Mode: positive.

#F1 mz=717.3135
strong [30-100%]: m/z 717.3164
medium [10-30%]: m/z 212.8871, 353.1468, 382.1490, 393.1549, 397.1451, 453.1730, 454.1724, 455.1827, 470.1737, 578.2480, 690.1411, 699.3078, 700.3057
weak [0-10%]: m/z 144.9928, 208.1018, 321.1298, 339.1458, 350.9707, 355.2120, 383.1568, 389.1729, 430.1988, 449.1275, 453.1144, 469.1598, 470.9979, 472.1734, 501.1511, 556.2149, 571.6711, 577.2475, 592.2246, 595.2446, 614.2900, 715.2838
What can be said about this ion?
Unknown. Retention 243 s.

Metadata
Organism or sample type: Homo sapiens
Mass spectrometer: impact
Preparation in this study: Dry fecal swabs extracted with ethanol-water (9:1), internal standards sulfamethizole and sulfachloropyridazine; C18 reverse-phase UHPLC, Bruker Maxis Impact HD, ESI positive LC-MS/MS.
Clinical group: healthy
Material: feces
Method: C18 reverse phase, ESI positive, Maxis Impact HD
Time: day 6
Extract: ethanol-water (9:1)
Data set: Malawi Legume Study
